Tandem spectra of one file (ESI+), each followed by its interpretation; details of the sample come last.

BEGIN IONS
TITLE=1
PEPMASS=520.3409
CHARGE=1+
86.0966 4
104.1065 23 C5H14NO+
124.9995 7 C2H6O4P+
184.0734 100 C5H15NO4P+
185.0767 6
258.1106 3
337.2742 3
502.3302 4
503.3341 2
520.3409 18 C26H51NO7P+ precursor
END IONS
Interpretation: LPC 18:2, C26H50NO7P, [M+H]+; lysophosphatidylcholine by its class-specific fragments. Double-bond position and branching are not determined. It comes off at 6.8 min.

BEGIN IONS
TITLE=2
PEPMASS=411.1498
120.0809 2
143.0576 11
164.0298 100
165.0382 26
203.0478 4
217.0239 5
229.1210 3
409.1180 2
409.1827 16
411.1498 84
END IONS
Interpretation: Not annotated. It comes off at 3.2 min.

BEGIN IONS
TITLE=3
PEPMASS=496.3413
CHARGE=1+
86.0965 4
104.1068 20 C5H14NO+
105.1099 1
124.9996 6 C2H6O4P+
184.0736 100 C5H15NO4P+
185.0767 7
258.1102 3
313.2750 6 C19H37O3+ (loss of C5H14NO4P)
478.3307 5 C24H49NO6P+ (loss of H2O)
496.3413 22 C24H51NO7P+ precursor
END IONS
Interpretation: [M+H]+ of LPC 16:0, C24H50NO7P (rule-based lipid annotation). It comes off at 7.0 min.

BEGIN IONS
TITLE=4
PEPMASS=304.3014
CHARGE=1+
58.0666 2
91.0540 67 C7H7+
92.0589 3
189.0538 3
212.1876 3
212.2373 100 C14H30N+ (loss of C7H8)
213.2408 12
254.2846 4 C17H36N+ (loss of C4H2)
284.2921 3
304.3013 100 C21H38N+ precursor
END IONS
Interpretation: Benzododecinium, CCCCCCCCCCCC[N+](C)(C)Cc1ccccc1 or a close isomer (C21H38N, [M]+). Likely class: Benzene and substituted derivatives. It comes off at 6.9 min.
Structure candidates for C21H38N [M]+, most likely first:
Benzododecinium, CCCCCCCCCCCC[N+](C)(C)Cc1ccccc1, p=96%
not listed, p=4%

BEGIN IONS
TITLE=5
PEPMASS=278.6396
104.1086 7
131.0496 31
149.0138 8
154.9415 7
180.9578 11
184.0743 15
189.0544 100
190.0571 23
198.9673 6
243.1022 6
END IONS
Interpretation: No annotation. It comes off at 6.5 min.

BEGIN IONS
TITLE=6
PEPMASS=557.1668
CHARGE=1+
109.0282 4 C6H5O2+
117.0351 3
127.0419 2
145.0284 22 C9H5O2+
169.0506 21
177.0547 100 C10H9O3+
178.0590 17
285.0820 3
345.1021 3
END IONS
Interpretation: Ion formula C28H29O12+; adduct and structure open. Likely class: Cinnamic acids and derivatives. It comes off at 5.6 min.

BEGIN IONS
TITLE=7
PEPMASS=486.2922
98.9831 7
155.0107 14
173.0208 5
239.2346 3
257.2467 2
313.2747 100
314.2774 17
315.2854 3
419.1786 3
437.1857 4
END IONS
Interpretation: No confident match or formula. It comes off at 7.1 min.

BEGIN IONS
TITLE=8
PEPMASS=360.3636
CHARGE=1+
91.0541 5 C7H7+
103.0542 1
104.0613 1
117.0688 8 C9H9+
119.0853 100 C9H11+
120.0886 9
240.2693 27 C16H34N+ (loss of C9H12)
241.2727 4
242.2844 2
360.3635 12 C25H46N+ precursor
END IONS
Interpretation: Ion formula C25H46N+; adduct and structure open. Likely class: Benzene and substituted derivatives. It comes off at 7.9 min.

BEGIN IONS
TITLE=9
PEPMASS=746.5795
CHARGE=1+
259.2416 34 C19H31+
272.2598 50 C16H34NO2+
276.2686 72 C19H34N+
277.2548 36
282.2800 33 C18H36NO+
294.2797 92 C19H36NO+
548.5049 58 C35H66NO3+ (loss of C6H14O7)
549.5086 20
566.5154 100 C35H68NO4+ (loss of C6H12O6)
567.5171 43
END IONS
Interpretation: Ion C41H80NO10+, likely [M+H]+ of C41H79NO10; structure open. Likely class: Sphingolipids. It comes off at 9.4 min.

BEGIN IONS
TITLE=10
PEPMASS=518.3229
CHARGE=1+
86.0969 8 C5H12N+
104.1071 38 C5H14NO+
146.9814 18 C2H5NaO4P+
184.0734 29
313.2735 22 C19H37O3+
314.2790 9
459.2495 100 C21H41NaO7P+ (loss of C3H9N)
460.2525 25
478.3316 11
518.3220 13 C24H50NNaO7P+ precursor
END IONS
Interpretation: Level 3: C24H50NO7P | [M+Na]+ | LPC 16:0 or isomer. The spectrum gives chain length, not branching or attachment site. (lysophosphatidylcholine). It comes off at 7.0 min.

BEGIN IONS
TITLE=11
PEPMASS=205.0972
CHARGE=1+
115.0536 14 C9H7+ (loss of C2H6N2O2)
118.0648 94 C8H8N+ from *c1c[nH]c2ccccc12
130.0650 18 C9H8N+ indolylmethyl (quinolinium)
132.0801 26 C9H10N+ from *Cc1c[nH]c2ccccc12
142.0644 31 C10H8N+ (loss of CH5NO2)
143.0717 50
144.0795 37
146.0593 100 C9H8NO+ (loss of C2H5NO)
170.0592 16 C11H8NO+ (loss of H2O + NH3)
188.0707 18 C11H10NO2+ (loss of NH3)
END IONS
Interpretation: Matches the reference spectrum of Tryptophan. Formula C11H12N2O2, ion [M+H]+, structure NC(Cc1c[nH]c2ccccc12)C(=O)O. (Organoheterocyclic compounds > Indoles and derivatives). It comes off at 0.8 min.

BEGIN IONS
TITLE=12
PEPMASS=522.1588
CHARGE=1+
130.0651 9 C9H8N+
203.0496 7
342.0944 5 C16H17NNaO6+ (loss of C6H12O6)
360.1057 100 C16H19NNaO7+ (loss of C6H10O5)
361.1092 28
363.1208 4
522.1566 29 C22H29NNaO12+ precursor
END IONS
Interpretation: Ion C22H29NNaO12+, likely [M+Na]+ of C22H29NO12; structure open. Likely class: Indoles and derivatives. It comes off at 3.4 min.
Structure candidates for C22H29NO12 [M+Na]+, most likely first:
O=C(Cc1c[nH]c2ccccc12)OC1C(O)C(O)C(O)C(OC2OC(CO)C(O)C(O)C2O)C1O, p=8%
O=C(Cc1c[nH]c2ccccc12)OC1C(OC2(CO)OC(CO)C(O)C2O)OC(CO)C(O)C1O (in silico), p=5%
O=C(Cc1c[nH]c2ccccc12)OCC1OC(OC2(CO)OC(CO)C(O)C2O)C(O)C(O)C1O, p=5%
not listed, p=82%

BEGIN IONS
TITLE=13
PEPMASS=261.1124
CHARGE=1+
103.0569 7
131.0486 79 C9H7O+ (loss of C6H10O3)
132.0549 6
136.9339 5
159.0460 11
161.0571 8
189.0559 100
190.0622 6
END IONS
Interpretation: Neutral formula C15H18O5 ([M+H-H2O]+); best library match Meranzin, SMILES COc1ccc2ccc(=O)oc2c1CC(O)C(C)(C)O. Compound class: Coumarins and derivatives. It comes off at 6.9 min.

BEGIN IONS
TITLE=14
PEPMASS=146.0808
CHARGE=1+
67.0420 7
72.0807 5 C4H10N+ (loss of C2H2O3)
82.0648 89 C5H8N+ (loss of CH2O2 + H2O)
84.0442 46 C4H6NO+ (loss of C2H6O2)
84.0803 13 C5H10N+ (loss of CH2O3)
100.0749 100 C5H10NO+ (loss of CH2O2)
101.0777 6
130.0491 6 C5H8NO3+ (loss of CH4)
144.1005 4
146.0823 10 C6H12NO3+ precursor
END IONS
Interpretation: Ion C6H12NO3+, likely [M+H]+ of C6H11NO3; structure open. Likely class: Carboxylic acids and derivatives. It comes off at 0.3 min.
Structure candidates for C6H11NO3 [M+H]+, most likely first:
CN1CC(O)CC1C(=O)O, p=30%
O=C(O)C1CCC(O)CN1, p=9%
not listed, p=61%

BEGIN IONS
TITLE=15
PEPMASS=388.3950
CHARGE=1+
91.0543 28 C7H7+
92.0563 3
119.0863 2
296.3314 68 C20H42N+ (loss of C7H8)
297.3352 15
298.3329 1
386.3913 1
388.3952 100
END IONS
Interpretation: N-Benzyldimethylstearyl ammonium, CCCCCCCCCCCCCCCCCC[N+](C)(C)Cc1ccccc1 or a close isomer (C27H50N, [M]+). Likely class: Benzene and substituted derivatives. It comes off at 8.9 min.
Structure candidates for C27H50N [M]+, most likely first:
N-Benzyldimethylstearyl ammonium, CCCCCCCCCCCCCCCCCC[N+](C)(C)Cc1ccccc1, p=96%
not listed, p=4%

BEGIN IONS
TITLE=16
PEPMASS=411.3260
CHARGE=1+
173.0959 91 C12H13O+
174.0995 14
175.1111 27 C12H15O+
191.1067 100 C12H15O2+
192.1106 14
213.1288 7
215.1404 6
393.3144 23 C28H41O+ (loss of H2O)
394.3222 8
411.3264 11 C28H43O2+ precursor
END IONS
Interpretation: Ion formula C28H43O2+; adduct and structure open. Likely class: Steroids and steroid derivatives. It comes off at 9.0 min.

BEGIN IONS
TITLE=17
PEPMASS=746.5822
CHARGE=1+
259.2424 41 C19H31+
272.2589 64 C16H34NO2+
276.2682 39 C19H34N+
277.2535 82 C19H33O+
294.2794 55 C19H36NO+
530.4961 25
548.5062 60 C35H66NO3+ (loss of C6H14O7)
549.5089 23
566.5148 100 C35H68NO4+ (loss of C6H12O6)
567.5201 40
END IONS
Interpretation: Ion C41H80NO10+, likely [M+H]+ of C41H79NO10; structure open. Likely class: Sphingolipids. It comes off at 9.3 min.

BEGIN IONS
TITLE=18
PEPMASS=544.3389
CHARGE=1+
104.1067 26 C5H14NO+
146.9813 10 C2H5NaO4P+
293.1269 6
339.2938 9
485.2657 100 C23H43NaO7P+ (loss of C3H9N)
486.2679 23
497.2103 5
541.3270 23
542.3251 6
544.3343 8 C26H52NNaO7P+ precursor
END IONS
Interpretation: Ion C26H52NNaO7P+, likely [M+Na]+ of C26H52NO7P; structure open. Likely class: Glycerophospholipids. It comes off at 7.2 min.

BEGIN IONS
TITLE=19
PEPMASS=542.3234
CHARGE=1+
104.1068 37 C5H14NO+
105.1092 4
146.9808 8 C2H5NaO4P+
176.9923 5 C3H7NaO5P+
184.0751 11 C12H10NO+
283.0960 4
337.2744 14 C21H37O3+
483.2484 100 C23H41NaO7P+ (loss of C3H9N)
484.2496 24
542.3223 11 C26H50NNaO7P+ precursor
END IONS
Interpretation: Ion C26H50NNaO7P+, likely [M+Na]+ of C26H50NO7P; structure open. Likely class: Glycerophospholipids. It comes off at 6.9 min.

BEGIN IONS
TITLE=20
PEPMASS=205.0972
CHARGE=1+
115.0543 18 C9H7+ (loss of C2H6N2O2)
118.0645 92 C8H8N+ from *c1c[nH]c2ccccc12
130.0645 16 C9H8N+ indolylmethyl (quinolinium)
132.0807 33 C9H10N+ from *Cc1c[nH]c2ccccc12
142.0651 20 C10H8N+ (loss of CH5NO2)
143.0721 48 C10H9N+•
144.0796 47 C10H10N+ (loss of CH3NO2)
146.0598 100 C9H8NO+ (loss of C2H5NO)
159.0916 16 C10H11N2+ tryptophan immonium
170.0601 16 C11H8NO+ (loss of H2O + NH3)
END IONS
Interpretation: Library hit: Tryptophan; C11H12N2O2; [M+H]+; NC(Cc1c[nH]c2ccccc12)C(=O)O. (Indoles and derivatives). It comes off at 0.8 min.

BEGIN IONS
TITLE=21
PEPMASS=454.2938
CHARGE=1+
85.1020 2
155.0106 6 C3H8O5P+
216.0633 3
239.2390 2
282.2798 13 C18H36NO+ (loss of C3H9O6P)
283.2774 3
313.2749 100 C19H37O3+ (loss of C2H8NO4P)
314.2310 2
314.2778 21
315.2793 3
END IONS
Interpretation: [M+H]+ of LPE 16:0, C21H44NO7P (rule-based lipid annotation). It comes off at 7.0 min.

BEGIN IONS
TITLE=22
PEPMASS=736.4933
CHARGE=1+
135.1167 5 C10H15+
237.2216 6 C16H29O+
306.2794 52 C20H36NO+
307.2843 8
311.2584 35 C19H35O3+
312.2614 7
328.2625 7 C22H34NO+
595.4734 100 C39H63O4+ (loss of C2H8NO4P)
596.4769 43
597.4781 9
END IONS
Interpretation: PE 36:6, C41H70NO8P, [M+H]+; phosphatidylethanolamine by its class-specific fragments. It comes off at 9.9 min.

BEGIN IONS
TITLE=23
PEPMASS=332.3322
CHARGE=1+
58.0672 1
91.0543 64 C7H7+
92.0577 5
119.0856 2
240.2691 100 C16H34N+ (loss of C7H8)
241.2724 16
242.2759 1
332.3319 90 C23H42N+ precursor
END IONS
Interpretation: Benzyl-dimethyl-tetradecylammonium, CCCCCCCCCCCCCC[N+](C)(C)Cc1ccccc1 or a close isomer (C23H42N, [M]+). Likely class: Benzene and substituted derivatives. It comes off at 7.6 min.
Structure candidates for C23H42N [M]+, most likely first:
Benzyl-dimethyl-tetradecylammonium, CCCCCCCCCCCCCC[N+](C)(C)Cc1ccccc1, p=97%
not listed, p=3%

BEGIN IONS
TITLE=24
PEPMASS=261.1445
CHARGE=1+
84.0438 59 C4H6NO+ (loss of C7H15NO4)
86.0958 54 C5H12N+ (loss of C6H9NO5)
130.0488 23 C5H8NO3+ (loss of C6H13NO2)
131.0483 100 C9H7O+ (loss of C2H14N2O4)
132.1026 9 C6H14NO2+ (loss of C5H7NO3)
159.0458 10
170.1155 11
189.0535 67
198.1125 27 C10H16NO3+ (loss of CH5NO2)
244.1175 13 C11H18NO5+ (loss of NH3)
END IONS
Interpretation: Ion C11H21N2O5+, likely [M+H]+ of C11H20N2O5; structure open. Likely class: Carboxylic acids and derivatives. It comes off at 0.9 min.
Structure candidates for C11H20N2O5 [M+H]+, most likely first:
gamma-Glutamylleucine, CC(C)CC(NC(=O)CCC(N)C(=O)O)C(=O)O, p=8%
gamma-Glu-Ile, CCC(C)C(NC(=O)CCC(N)C(=O)O)C(=O)O, p=7%
2-[[(4S)-4-amino-4-carboxybutanoyl]amino]hexanoic acid, CCCCC(NC(=O)CCC(N)C(=O)O)C(=O)O, p=4%
not listed, p=81%

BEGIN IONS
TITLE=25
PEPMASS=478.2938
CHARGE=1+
86.0948 5
104.1062 18 C5H14NO+
124.9996 8 C2H6O4P+
184.0731 100 C5H15NO4P+
299.2592 7 C18H35O3+ (loss of C5H10NO4P)
306.2795 5 C20H36NO+ (loss of C3H9O6P)
337.2735 35 C21H37O3+ (loss of C2H8NO4P)
338.2822 14 C17H41NO3P+ (loss of C6H4O4)
475.3249 10
476.3315 6
END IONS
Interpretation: Ion formula C23H45NO7P+; adduct and structure open. Likely class: Glycerophospholipids. It comes off at 6.7 min.

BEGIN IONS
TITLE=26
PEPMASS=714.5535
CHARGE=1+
258.2427 18 C15H32NO2+
259.2426 18 C19H31+
262.2534 34 C18H32N+
276.2691 100 C19H34N+
277.2723 22
294.2782 18 C19H36NO+
354.3013 16 C21H40NO3+
516.4791 41 C34H62NO2+ (loss of C6H14O7)
534.4891 27 C34H64NO3+ (loss of C6H12O6)
575.5059 40 C37H67O4+ (loss of C3H9NO5)
END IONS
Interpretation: Ion C40H76NO9+, likely [M+H]+ of C40H75NO9; structure open. Likely class: Sphingolipids. It comes off at 9.9 min.

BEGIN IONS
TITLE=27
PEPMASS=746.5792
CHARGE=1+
259.2420 56 C19H31+
272.2581 31 C16H34NO2+
276.2690 100 C19H34N+
277.2574 24
368.3160 18 C22H42NO3+
530.4960 53
531.4955 21 C32H67O5+
548.5054 71 C35H66NO3+ (loss of C6H14O7)
549.5079 22
710.5551 17 C41H76NO8+ (loss of 2 H2O)
END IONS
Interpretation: Ion C41H80NO10+, likely [M+H]+ of C41H79NO10; structure open. Likely class: Sphingolipids. It comes off at 9.2 min.

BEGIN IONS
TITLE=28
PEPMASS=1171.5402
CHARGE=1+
127.0391 25 C6H7O3+
129.0543 45 C6H9O3+
145.0497 38 C6H9O4+
147.0649 75 C6H11O4+
231.0495 54 C9H11O7+
249.0608 100 C9H13O8+
271.2420 26 C20H31+
293.1234 78 C12H21O8+
359.0981 34 C15H19O10+
395.1196 47 C15H23O12+
END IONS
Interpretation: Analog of Capsianoside ii (C=CC(C)(CCC=C(C)CCC=C(C)CCC=C(C)COC1OC(C)C(O)C(OC2OC(COC3OC(C)C(O)C(O)C3O)C(O)C(O)C2O)C1O)OC1OC(CO)C(O)C(O)C1OC1OC(CO)C(O)C(O)C1O); mass difference +86.0004, +C3H2O3. Likely C53H86O28, observed as [M+H]+. The scaffold is a hypothesis. It comes off at 5.1 min.

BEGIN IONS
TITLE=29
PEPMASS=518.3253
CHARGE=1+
86.0965 5 C5H12N+
104.1067 20 C5H14NO+
105.1098 1
124.9994 6 C2H6O4P+
184.0735 100 C5H15NO4P+
185.0772 5
258.1114 3
335.2572 2
500.3158 4 C26H47NO6P+ (loss of H2O)
518.3242 16 C26H49NO7P+ precursor
END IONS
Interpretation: Fragments are those of a lysophosphatidylcholine. Mass fits LPC 18:3, C26H48NO7P, as [M+H]+. It comes off at 6.5 min.

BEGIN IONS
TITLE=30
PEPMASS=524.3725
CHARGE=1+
86.0969 5 C5H12N+
104.1074 19 C5H14NO+
124.9990 6 C2H6O4P+
184.0735 100 C5H15NO4P+
185.0753 5
258.1137 4
341.3065 4 C21H41O3+ (loss of C5H14NO4P)
506.3652 5
521.3110 6
524.3721 29 C26H55NO7P+ precursor
END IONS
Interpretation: Lipid: LPC 18:0 (C26H54NO7P, [M+H]+). Branching and the place of the chain on the backbone are not determined. It comes off at 7.7 min.

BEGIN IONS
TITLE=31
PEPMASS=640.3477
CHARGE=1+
122.0596 14 C7H8NO+
140.0703 10 C7H10NO2+
152.0697 17 C8H10NO2+
188.0923 41 C8H14NO4+
220.0387 10
337.2757 100
338.2783 23
538.2972 13
556.3040 37 C28H47NO8P+ (loss of CH8O4)
557.3096 11
END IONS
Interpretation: Ion C29H55NO12P+, likely [M+H]+ of C29H54NO12P; structure open. Likely class: Glycerophospholipids. It comes off at 6.6 min.
Structure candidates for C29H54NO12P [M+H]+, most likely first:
CCCCCC=CCC=CCCCCCCCC(=O)OCC(O)COP(=O)(O)OCCNCC1(O)OCC(O)C(O)C1O, p=44%
CCCCCC=CCC=CCCCCCCCC(=O)OC(CO)COP(=O)(O)OCCNCC1(O)OCC(O)C(O)C1O, p=27%
Hexosyl LPE 18:2, CCCCCC=CCC=CCCCCCCCC(=O)OC(CO)COP(=O)(O)OCCNC1OC(CO)C(O)C(O)C1O, p=6%
not listed, p=23%

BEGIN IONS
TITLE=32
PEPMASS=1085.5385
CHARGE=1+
129.0548 66 C6H9O3+
145.0511 22
147.0655 100 C6H11O4+
239.0924 29 C12H15O5+
271.2422 25 C20H31+
273.0972 38 C12H17O7+
275.1136 21 C12H19O7+
293.1216 96 C12H21O8+
309.1187 44 C12H21O9+
325.1143 17 C12H21O10+
END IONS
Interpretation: C50H84O25, seen as [M+H]+. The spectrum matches Capsianoside ii, C=CC(C)(CCC=C(C)CCC=C(C)CCC=C(C)COC1OC(C)C(O)C(OC2OC(COC3OC(C)C(O)C(O)C3O)C(O)C(O)C2O)C1O)OC1OC(CO)C(O)C(O)C1OC1OC(CO)C(O)C(O)C1O (MSI level 2). A positional isomer or stereoisomer could give the same spectrum. Belongs to Lipids and lipid-like molecules > Prenol lipids. It comes off at 5.0 min.

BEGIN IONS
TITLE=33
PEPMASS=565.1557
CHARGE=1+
283.0600 14 C16H11O5+
313.0712 100 C17H13O6+
314.0737 21
337.0733 18
397.0942 42 C21H17O8+ (loss of C5H12O6)
415.1043 44 C21H19O9+ (loss of C5H10O5)
416.1093 11
433.1136 85 C21H21O10+ (loss of C5H8O4)
434.1136 25
565.1581 31 C26H29O14+ precursor
END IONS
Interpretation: Ion C26H29O14+, likely [M+H]+ of C26H28O14; structure open. It comes off at 3.7 min.
Structure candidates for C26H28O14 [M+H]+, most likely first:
O=c1cc(-c2ccc(O)cc2)oc2c(C3OC(CO)C(O)C(O)C3OC3OCC(O)C(O)C3O)c(O)cc(O)c12, p=34%
Isovitexin 2''-O-arabinoside, O=c1cc(-c2ccc(O)cc2)oc2cc(O)c(C3OC(CO)C(O)C(O)C3OC3OCC(O)C(O)C3O)c(O)c12, p=13%
not listed, p=53%

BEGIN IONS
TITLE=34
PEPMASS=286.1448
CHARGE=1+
115.0537 24 C9H7+ (loss of C8H13NO3)
135.0435 32 C8H7O2+ (loss of C9H13NO)
136.0500 4
143.0480 29 C10H7O+ (loss of C7H13NO2)
159.0435 8 C10H7O2+ (loss of C7H13NO)
171.0440 21 C11H7O2+ (loss of C6H13NO)
173.0596 9 C11H9O2+ from *C=CC=Cc1ccc2c(c1)OCO2
201.0551 100 C12H9O3+ from *C(=O)C=CC=Cc1ccc2c(c1)OCO2
202.0580 9
286.1450 16 C17H20NO3+ precursor
END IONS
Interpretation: [M+H]+, C17H19NO3, O=C(C=CC=Cc1ccc2c(c1)OCO2)N1CCCCC1, Piperine [level 2] Isomers are not excluded. Belongs to Alkaloids and derivatives. It comes off at 6.1 min.

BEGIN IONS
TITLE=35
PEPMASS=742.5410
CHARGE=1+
184.0737 7 C5H15NO4P+
306.2801 100 C20H36NO+
307.2826 21
337.2742 49 C21H37O3+
338.2757 7
599.5052 11 C39H67O4+ (loss of C2H10NO4P)
601.5209 82 C39H69O4+ (loss of C2H8NO4P)
602.5236 38
603.5276 11
604.5377 5
END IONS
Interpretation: Ion formula C41H77NO8P+; adduct and structure open. Likely class: Glycerophospholipids. It comes off at 9.5 min.

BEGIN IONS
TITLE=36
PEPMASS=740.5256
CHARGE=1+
184.0733 11 C5H15NO4P+
203.1779 9 C15H23+
304.2655 19
305.2747 8
306.2791 12 C20H36NO+
313.2759 36 C22H35N+•
314.2802 9
599.5056 100 C39H67O4+ (loss of C2H8NO4P)
600.5063 46
601.5174 12 C39H69O4+ (loss of C2H6NO4P)
END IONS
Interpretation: Ion formula C41H75NO8P+; adduct and structure open. Likely class: Glycerophospholipids. It comes off at 8.7 min.

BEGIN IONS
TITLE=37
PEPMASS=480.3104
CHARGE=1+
98.9836 4 H4O4P+
109.1018 4
155.0098 6 C3H8O5P+
173.0179 3
216.0658 2
308.2950 16 C20H38NO+ (loss of C3H9O6P)
309.3033 5
313.2754 18
339.2903 100 C21H39O3+ (loss of C2H8NO4P)
340.2945 32
END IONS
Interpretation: Fragments are those of a lysophosphatidylethanolamine. Mass fits LPE 18:1, C23H46NO7P, as [M+H]+. It comes off at 7.1 min.

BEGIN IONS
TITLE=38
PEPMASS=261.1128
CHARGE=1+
103.0524 8
131.0479 100 C9H7O+ (loss of C6H10O3)
132.0508 10
145.0286 14 C9H5O2+ (loss of C6H12O2)
159.0440 10 C10H7O2+ (loss of C5H10O2)
161.0605 7 C10H9O2+ (loss of C5H8O2)
177.0519 16
189.0132 7
189.0536 82 C11H9O3+ (loss of C4H8O)
190.0548 6
END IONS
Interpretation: Ion formula C15H17O4+; adduct and structure open. Likely class: Coumarins and derivatives. It comes off at 2.0 min.

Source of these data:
Source given for the study: food metagenome
MS platform: maXis
Run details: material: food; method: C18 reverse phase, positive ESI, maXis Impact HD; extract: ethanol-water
Dataset: GFOP - Food - Plate1-26;28
